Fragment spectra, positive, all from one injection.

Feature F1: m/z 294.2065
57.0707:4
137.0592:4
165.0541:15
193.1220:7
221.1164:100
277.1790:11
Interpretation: Composition C17H28NO3+; not identified further. tR 72.9 min.
Annotated peaks: 277.1790 = C17H25O3+ loss of NH3 | 221.1164 = C13H17O3+ loss of C4H11N | 193.1220 = C12H17O2+ | 165.0541 = C9H9O3+ | 57.0707 = C4H9+

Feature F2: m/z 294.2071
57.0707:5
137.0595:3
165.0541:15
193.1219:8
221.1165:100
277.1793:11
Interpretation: Composition C17H28NO3+; not identified further. tR 72.8 min.
Annotated peaks: 277.1793 = C17H25O3+ loss of NH3 | 221.1165 = C13H17O3+ loss of C4H11N | 193.1219 = C12H17O2+ | 165.0541 = C9H9O3+ | 57.0707 = C4H9+

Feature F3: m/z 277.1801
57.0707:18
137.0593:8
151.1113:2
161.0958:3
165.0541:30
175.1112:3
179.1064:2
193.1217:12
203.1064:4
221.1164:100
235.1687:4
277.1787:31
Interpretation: Composition C17H25O3+; not identified further. tR 72.9 min.
Annotated peaks: 277.1787 = precursor | 221.1164 = C13H17O3+ loss of C4H8 | 193.1217 = C12H17O2+ loss of C5H8O | 165.0541 = C9H9O3+ | 137.0593 = C8H9O2+ | 57.0707 = C4H9+

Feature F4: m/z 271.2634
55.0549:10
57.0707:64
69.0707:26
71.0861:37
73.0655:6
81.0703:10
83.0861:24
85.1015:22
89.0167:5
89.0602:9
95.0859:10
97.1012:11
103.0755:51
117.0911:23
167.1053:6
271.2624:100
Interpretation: Ion C17H35O2+, likely [M+H]+ of C17H34O2; structure open. Likely class: Fatty Acyls. tR 72.6 min.
Ranked candidates for C17H34O2 [M+H]+: Methyl hexadecanoate, CCCCCCCCCCCCCCCC(=O)OC, p=0.37 | not listed, p=0.63
Annotated peaks: 271.2624 = precursor | 117.0911 = C6H13O2+ | 103.0755 = C5H11O2+ | 97.1012 = C7H13+ | 95.0859 = C7H11+ | 85.1015 = C6H13+ | 83.0861 = C6H11+ | 81.0703 = C6H9+ | 73.0655 = C4H9O+ | 71.0861 = C5H11+ | 69.0707 = C5H9+ | 57.0707 = C4H9+ | 55.0549 = C4H7+

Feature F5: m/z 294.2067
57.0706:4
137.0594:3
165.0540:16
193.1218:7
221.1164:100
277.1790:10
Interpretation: Composition C17H28NO3+; not identified further. tR 72.9 min.
Annotated peaks: 277.1790 = C17H25O3+ loss of NH3 | 221.1164 = C13H17O3+ loss of C4H11N | 193.1218 = C12H17O2+ | 165.0540 = C9H9O3+ | 57.0706 = C4H9+

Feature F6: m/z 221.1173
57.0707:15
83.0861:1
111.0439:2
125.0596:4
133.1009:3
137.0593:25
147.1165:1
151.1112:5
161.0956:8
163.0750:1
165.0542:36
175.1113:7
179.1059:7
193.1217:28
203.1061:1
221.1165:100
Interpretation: Composition C13H17O3+; not identified further. tR 72.9 min.
Annotated peaks: 221.1165 = precursor | 193.1217 = C12H17O2+ loss of CO | 179.1059 = C11H15O2+ loss of C2H2O | 175.1113 = C12H15O+ loss of CH2O2 | 165.0542 = C9H9O3+ loss of C4H8 | 161.0956 = C11H13O+ loss of C2H4O2 | 151.1112 = C10H15O+ loss of C3H2O2 | 137.0593 = C8H9O2+ loss of C5H8O | 133.1009 = C10H13+ loss of C3H4O3 | 125.0596 = C7H9O2+ loss of C6H8O | 111.0439 = C6H7O2+ | 57.0707 = C4H9+

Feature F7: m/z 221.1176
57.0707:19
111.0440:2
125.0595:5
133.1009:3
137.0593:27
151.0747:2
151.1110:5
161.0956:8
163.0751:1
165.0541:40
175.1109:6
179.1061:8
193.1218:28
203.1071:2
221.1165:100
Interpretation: Composition C13H17O3+; not identified further. tR 72.9 min.
Annotated peaks: 221.1165 = precursor | 203.1071 = C13H15O2+ loss of H2O | 193.1218 = C12H17O2+ loss of CO | 179.1061 = C11H15O2+ loss of C2H2O | 175.1109 = C12H15O+ loss of CH2O2 | 165.0541 = C9H9O3+ loss of C4H8 | 161.0956 = C11H13O+ loss of C2H4O2 | 151.1110 = C10H15O+ loss of C3H2O2 | 151.0747 = C9H11O2+ loss of C4H6O | 137.0593 = C8H9O2+ loss of C5H8O | 133.1009 = C10H13+ loss of C3H4O3 | 125.0595 = C7H9O2+ loss of C6H8O | 111.0440 = C6H7O2+ | 57.0707 = C4H9+

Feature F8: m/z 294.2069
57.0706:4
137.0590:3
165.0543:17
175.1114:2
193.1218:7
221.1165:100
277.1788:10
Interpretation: Composition C17H28NO3+; not identified further. tR 72.9 min.
Annotated peaks: 277.1788 = C17H25O3+ loss of NH3 | 221.1165 = C13H17O3+ loss of C4H11N | 193.1218 = C12H17O2+ | 165.0543 = C9H9O3+ | 57.0706 = C4H9+

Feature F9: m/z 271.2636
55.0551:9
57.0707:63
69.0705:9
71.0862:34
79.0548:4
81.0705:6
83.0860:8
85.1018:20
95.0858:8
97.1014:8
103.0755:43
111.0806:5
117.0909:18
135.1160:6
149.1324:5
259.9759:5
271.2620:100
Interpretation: Ion C17H35O2+, likely [M+H]+ of C17H34O2; structure open. Likely class: Fatty Acyls. tR 72.9 min.
Ranked candidates for C17H34O2 [M+H]+: Methyl hexadecanoate, CCCCCCCCCCCCCCCC(=O)OC, p=0.37 | not listed, p=0.63
Annotated peaks: 271.2620 = precursor | 149.1324 = C11H17+ | 135.1160 = C10H15+ | 117.0909 = C6H13O2+ | 111.0806 = C7H11O+ | 103.0755 = C5H11O2+ | 97.1014 = C7H13+ | 95.0858 = C7H11+ | 85.1018 = C6H13+ | 83.0860 = C6H11+ | 81.0705 = C6H9+ | 79.0548 = C6H7+ | 71.0862 = C5H11+ | 69.0705 = C5H9+ | 57.0707 = C4H9+ | 55.0551 = C4H7+

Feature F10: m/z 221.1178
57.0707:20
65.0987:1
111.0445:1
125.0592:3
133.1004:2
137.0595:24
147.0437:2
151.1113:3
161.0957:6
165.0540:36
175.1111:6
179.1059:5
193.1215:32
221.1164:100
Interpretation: Composition C13H17O3+; not identified further. tR 72.8 min.
Annotated peaks: 221.1164 = precursor | 193.1215 = C12H17O2+ loss of CO | 179.1059 = C11H15O2+ loss of C2H2O | 175.1111 = C12H15O+ loss of CH2O2 | 165.0540 = C9H9O3+ loss of C4H8 | 161.0957 = C11H13O+ loss of C2H4O2 | 151.1113 = C10H15O+ loss of C3H2O2 | 147.0437 = C9H7O2+ loss of C4H10O | 137.0595 = C8H9O2+ loss of C5H8O | 133.1004 = C10H13+ loss of C3H4O3 | 125.0592 = C7H9O2+ loss of C6H8O | 57.0707 = C4H9+

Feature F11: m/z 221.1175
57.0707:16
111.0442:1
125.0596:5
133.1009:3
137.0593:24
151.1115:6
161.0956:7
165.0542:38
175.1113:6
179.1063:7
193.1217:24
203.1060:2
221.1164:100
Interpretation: Composition C13H17O3+; not identified further. tR 72.9 min.
Annotated peaks: 221.1164 = precursor | 203.1060 = C13H15O2+ loss of H2O | 193.1217 = C12H17O2+ loss of CO | 179.1063 = C11H15O2+ loss of C2H2O | 175.1113 = C12H15O+ loss of CH2O2 | 165.0542 = C9H9O3+ loss of C4H8 | 161.0956 = C11H13O+ loss of C2H4O2 | 151.1115 = C10H15O+ loss of C3H2O2 | 137.0593 = C8H9O2+ loss of C5H8O | 133.1009 = C10H13+ loss of C3H4O3 | 125.0596 = C7H9O2+ loss of C6H8O | 57.0707 = C4H9+

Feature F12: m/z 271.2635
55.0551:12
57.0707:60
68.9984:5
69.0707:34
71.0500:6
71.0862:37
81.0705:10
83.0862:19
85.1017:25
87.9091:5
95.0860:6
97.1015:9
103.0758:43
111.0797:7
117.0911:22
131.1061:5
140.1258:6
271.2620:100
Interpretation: Ion C17H35O2+, likely [M+H]+ of C17H34O2; structure open. Likely class: Fatty Acyls. tR 72.7 min.
Ranked candidates for C17H34O2 [M+H]+: Methyl hexadecanoate, CCCCCCCCCCCCCCCC(=O)OC, p=0.37 | not listed, p=0.63
Annotated peaks: 271.2620 = precursor | 131.1061 = C7H15O2+ | 117.0911 = C6H13O2+ | 111.0797 = C7H11O+ | 103.0758 = C5H11O2+ | 97.1015 = C7H13+ | 95.0860 = C7H11+ | 85.1017 = C6H13+ | 83.0862 = C6H11+ | 81.0705 = C6H9+ | 71.0862 = C5H11+ | 71.0500 = C4H7O+ | 69.0707 = C5H9+ | 57.0707 = C4H9+ | 55.0551 = C4H7+

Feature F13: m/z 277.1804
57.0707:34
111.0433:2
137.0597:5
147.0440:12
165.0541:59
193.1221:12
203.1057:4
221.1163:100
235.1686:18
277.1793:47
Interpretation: Composition C17H25O3+; not identified further. Likely class: Cinnamic acids and derivatives. tR 72.8 min.
Annotated peaks: 277.1793 = precursor | 235.1686 = C15H23O2+ loss of C2H2O | 221.1163 = C13H17O3+ loss of C4H8 | 193.1221 = C12H17O2+ loss of C5H8O | 165.0541 = C9H9O3+ | 147.0440 = C9H7O2+ | 137.0597 = C8H9O2+ | 57.0707 = C4H9+

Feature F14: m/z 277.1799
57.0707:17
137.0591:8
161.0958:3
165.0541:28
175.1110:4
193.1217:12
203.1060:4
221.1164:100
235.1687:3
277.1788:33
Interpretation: Composition C17H25O3+; not identified further. tR 72.9 min.
Annotated peaks: 277.1788 = precursor | 221.1164 = C13H17O3+ loss of C4H8 | 193.1217 = C12H17O2+ loss of C5H8O | 175.1110 = C12H15O+ | 165.0541 = C9H9O3+ | 137.0591 = C8H9O2+ | 57.0707 = C4H9+

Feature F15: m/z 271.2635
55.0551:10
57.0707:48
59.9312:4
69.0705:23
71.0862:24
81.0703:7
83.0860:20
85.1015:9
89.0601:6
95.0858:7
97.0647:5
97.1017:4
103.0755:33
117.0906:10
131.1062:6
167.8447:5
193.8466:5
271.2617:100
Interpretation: Ion C17H35O2+, likely [M+H]+ of C17H34O2; structure open. Likely class: Fatty Acyls. tR 72.6 min.
Ranked candidates for C17H34O2 [M+H]+: Methyl hexadecanoate, CCCCCCCCCCCCCCCC(=O)OC, p=0.37 | not listed, p=0.63
Annotated peaks: 271.2617 = precursor | 131.1062 = C7H15O2+ | 117.0906 = C6H13O2+ | 103.0755 = C5H11O2+ | 97.1017 = C7H13+ | 97.0647 = C6H9O+ | 95.0858 = C7H11+ | 85.1015 = C6H13+ | 83.0860 = C6H11+ | 81.0703 = C6H9+ | 71.0862 = C5H11+ | 69.0705 = C5H9+ | 57.0707 = C4H9+ | 55.0551 = C4H7+

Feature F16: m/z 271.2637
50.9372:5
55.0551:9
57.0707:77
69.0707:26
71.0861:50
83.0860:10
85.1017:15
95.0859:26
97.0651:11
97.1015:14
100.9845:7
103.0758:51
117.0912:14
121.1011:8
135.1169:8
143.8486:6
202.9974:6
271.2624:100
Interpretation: Ion C17H35O2+, likely [M+H]+ of C17H34O2; structure open. Likely class: Fatty Acyls. tR 72.8 min.
Ranked candidates for C17H34O2 [M+H]+: Methyl hexadecanoate, CCCCCCCCCCCCCCCC(=O)OC, p=0.37 | not listed, p=0.63
Annotated peaks: 271.2624 = precursor | 135.1169 = C10H15+ | 121.1011 = C9H13+ | 117.0912 = C6H13O2+ | 103.0758 = C5H11O2+ | 97.1015 = C7H13+ | 97.0651 = C6H9O+ | 95.0859 = C7H11+ | 85.1017 = C6H13+ | 83.0860 = C6H11+ | 71.0861 = C5H11+ | 69.0707 = C5H9+ | 57.0707 = C4H9+ | 55.0551 = C4H7+

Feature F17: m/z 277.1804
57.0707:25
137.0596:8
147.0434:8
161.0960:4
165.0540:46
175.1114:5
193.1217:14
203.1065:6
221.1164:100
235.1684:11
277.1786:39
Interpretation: Composition C17H25O3+; not identified further. Likely class: Cinnamic acids and derivatives. tR 72.8 min.
Annotated peaks: 277.1786 = precursor | 235.1684 = C15H23O2+ loss of C2H2O | 221.1164 = C13H17O3+ loss of C4H8 | 203.1065 = C13H15O2+ loss of C4H10O | 193.1217 = C12H17O2+ loss of C5H8O | 175.1114 = C12H15O+ | 165.0540 = C9H9O3+ | 161.0960 = C11H13O+ | 147.0434 = C9H7O2+ | 137.0596 = C8H9O2+ | 57.0707 = C4H9+

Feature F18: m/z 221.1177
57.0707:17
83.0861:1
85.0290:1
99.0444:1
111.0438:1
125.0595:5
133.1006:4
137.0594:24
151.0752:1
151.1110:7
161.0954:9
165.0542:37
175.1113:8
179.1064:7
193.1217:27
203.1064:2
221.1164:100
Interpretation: Composition C13H17O3+; not identified further. tR 72.8 min.
Annotated peaks: 221.1164 = precursor | 203.1064 = C13H15O2+ loss of H2O | 193.1217 = C12H17O2+ loss of CO | 179.1064 = C11H15O2+ loss of C2H2O | 175.1113 = C12H15O+ loss of CH2O2 | 165.0542 = C9H9O3+ loss of C4H8 | 161.0954 = C11H13O+ loss of C2H4O2 | 151.1110 = C10H15O+ loss of C3H2O2 | 137.0594 = C8H9O2+ loss of C5H8O | 133.1006 = C10H13+ loss of C3H4O3 | 125.0595 = C7H9O2+ loss of C6H8O | 57.0707 = C4H9+

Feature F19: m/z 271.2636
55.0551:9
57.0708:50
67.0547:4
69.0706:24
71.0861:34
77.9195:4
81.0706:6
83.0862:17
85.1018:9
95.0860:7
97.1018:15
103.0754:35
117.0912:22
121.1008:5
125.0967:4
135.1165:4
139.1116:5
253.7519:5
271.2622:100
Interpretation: Ion C17H35O2+, likely [M+H]+ of C17H34O2; structure open. Likely class: Fatty Acyls. tR 72.7 min.
Ranked candidates for C17H34O2 [M+H]+: Methyl hexadecanoate, CCCCCCCCCCCCCCCC(=O)OC, p=0.37 | not listed, p=0.63
Annotated peaks: 271.2622 = precursor | 139.1116 = C9H15O+ | 135.1165 = C10H15+ | 125.0967 = C8H13O+ | 121.1008 = C9H13+ | 117.0912 = C6H13O2+ | 103.0754 = C5H11O2+ | 97.1018 = C7H13+ | 95.0860 = C7H11+ | 85.1018 = C6H13+ | 83.0862 = C6H11+ | 81.0706 = C6H9+ | 71.0861 = C5H11+ | 69.0706 = C5H9+ | 67.0547 = C5H7+ | 57.0708 = C4H9+ | 55.0551 = C4H7+

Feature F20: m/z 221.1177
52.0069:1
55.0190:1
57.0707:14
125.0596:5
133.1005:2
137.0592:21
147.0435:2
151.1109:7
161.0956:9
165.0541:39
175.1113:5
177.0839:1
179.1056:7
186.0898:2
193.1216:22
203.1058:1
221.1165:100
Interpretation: Composition C13H17O3+; not identified further. tR 72.8 min.
Annotated peaks: 221.1165 = precursor | 193.1216 = C12H17O2+ loss of CO | 179.1056 = C11H15O2+ loss of C2H2O | 175.1113 = C12H15O+ loss of CH2O2 | 165.0541 = C9H9O3+ loss of C4H8 | 161.0956 = C11H13O+ loss of C2H4O2 | 151.1109 = C10H15O+ loss of C3H2O2 | 147.0435 = C9H7O2+ loss of C4H10O | 137.0592 = C8H9O2+ loss of C5H8O | 133.1005 = C10H13+ loss of C3H4O3 | 125.0596 = C7H9O2+ loss of C6H8O | 57.0707 = C4H9+

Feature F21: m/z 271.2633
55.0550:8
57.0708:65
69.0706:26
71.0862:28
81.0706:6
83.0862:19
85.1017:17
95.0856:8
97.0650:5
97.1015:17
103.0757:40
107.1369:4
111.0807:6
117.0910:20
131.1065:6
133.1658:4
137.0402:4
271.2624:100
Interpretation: Ion C17H35O2+, likely [M+H]+ of C17H34O2; structure open. Likely class: Fatty Acyls. tR 72.7 min.
Ranked candidates for C17H34O2 [M+H]+: Methyl hexadecanoate, CCCCCCCCCCCCCCCC(=O)OC, p=0.37 | not listed, p=0.63
Annotated peaks: 271.2624 = precursor | 131.1065 = C7H15O2+ | 117.0910 = C6H13O2+ | 111.0807 = C7H11O+ | 103.0757 = C5H11O2+ | 97.1015 = C7H13+ | 97.0650 = C6H9O+ | 95.0856 = C7H11+ | 85.1017 = C6H13+ | 83.0862 = C6H11+ | 81.0706 = C6H9+ | 71.0862 = C5H11+ | 69.0706 = C5H9+ | 57.0708 = C4H9+ | 55.0550 = C4H7+

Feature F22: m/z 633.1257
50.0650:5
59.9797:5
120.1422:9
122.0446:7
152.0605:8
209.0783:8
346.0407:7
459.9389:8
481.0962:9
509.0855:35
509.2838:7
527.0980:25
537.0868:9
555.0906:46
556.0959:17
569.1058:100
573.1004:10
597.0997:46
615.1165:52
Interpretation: Composition C32H25O14+; not identified further. tR 72.6 min.
Annotated peaks: 597.0997 = C32H21O12+ loss of 2 H2O | 573.1004 = C30H21O12+ loss of C2H4O2 | 569.1058 = C31H21O11+ loss of CH2O2 + H2O | 555.0906 = C30H19O11+ loss of C2H6O3 | 527.0980 = C29H19O10+ | 509.0855 = C29H17O9+

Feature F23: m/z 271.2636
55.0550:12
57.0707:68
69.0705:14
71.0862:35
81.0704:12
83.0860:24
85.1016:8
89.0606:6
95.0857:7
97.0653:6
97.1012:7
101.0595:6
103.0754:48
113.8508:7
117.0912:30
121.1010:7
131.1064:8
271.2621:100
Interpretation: Ion C17H35O2+, likely [M+H]+ of C17H34O2; structure open. Likely class: Fatty Acyls. tR 72.7 min.
Ranked candidates for C17H34O2 [M+H]+: Methyl hexadecanoate, CCCCCCCCCCCCCCCC(=O)OC, p=0.37 | not listed, p=0.63
Annotated peaks: 271.2621 = precursor | 131.1064 = C7H15O2+ | 121.1010 = C9H13+ | 117.0912 = C6H13O2+ | 103.0754 = C5H11O2+ | 101.0595 = C5H9O2+ | 97.1012 = C7H13+ | 97.0653 = C6H9O+ | 95.0857 = C7H11+ | 85.1016 = C6H13+ | 83.0860 = C6H11+ | 81.0704 = C6H9+ | 71.0862 = C5H11+ | 69.0705 = C5H9+ | 57.0707 = C4H9+ | 55.0550 = C4H7+

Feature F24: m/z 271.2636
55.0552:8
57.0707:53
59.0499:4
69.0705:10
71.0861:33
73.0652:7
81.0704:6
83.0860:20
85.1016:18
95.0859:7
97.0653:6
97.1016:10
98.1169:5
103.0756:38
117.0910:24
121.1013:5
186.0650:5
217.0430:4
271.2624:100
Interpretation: Ion C17H35O2+, likely [M+H]+ of C17H34O2; structure open. Likely class: Fatty Acyls. tR 72.8 min.
Ranked candidates for C17H34O2 [M+H]+: Methyl hexadecanoate, CCCCCCCCCCCCCCCC(=O)OC, p=0.37 | not listed, p=0.63
Annotated peaks: 271.2624 = precursor | 121.1013 = C9H13+ | 117.0910 = C6H13O2+ | 103.0756 = C5H11O2+ | 97.1016 = C7H13+ | 97.0653 = C6H9O+ | 95.0859 = C7H11+ | 85.1016 = C6H13+ | 83.0860 = C6H11+ | 81.0704 = C6H9+ | 73.0652 = C4H9O+ | 71.0861 = C5H11+ | 69.0705 = C5H9+ | 59.0499 = C3H7O+ | 57.0707 = C4H9+

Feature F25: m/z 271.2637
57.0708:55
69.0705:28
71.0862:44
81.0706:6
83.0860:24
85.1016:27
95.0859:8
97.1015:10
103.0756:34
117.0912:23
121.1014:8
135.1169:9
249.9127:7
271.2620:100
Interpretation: Ion C17H35O2+, likely [M+H]+ of C17H34O2; structure open. Likely class: Fatty Acyls. tR 72.8 min.
Ranked candidates for C17H34O2 [M+H]+: Methyl hexadecanoate, CCCCCCCCCCCCCCCC(=O)OC, p=0.37 | not listed, p=0.63
Annotated peaks: 271.2620 = precursor | 135.1169 = C10H15+ | 121.1014 = C9H13+ | 117.0912 = C6H13O2+ | 103.0756 = C5H11O2+ | 97.1015 = C7H13+ | 95.0859 = C7H11+ | 85.1016 = C6H13+ | 83.0860 = C6H11+ | 81.0706 = C6H9+ | 71.0862 = C5H11+ | 69.0705 = C5H9+ | 57.0708 = C4H9+

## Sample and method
Sample origin: Streptomyces coelicolor
Instrument: Diones UltiMate 3000
Preparation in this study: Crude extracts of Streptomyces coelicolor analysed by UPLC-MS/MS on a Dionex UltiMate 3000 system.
Dataset: Streptomyces data August 2019
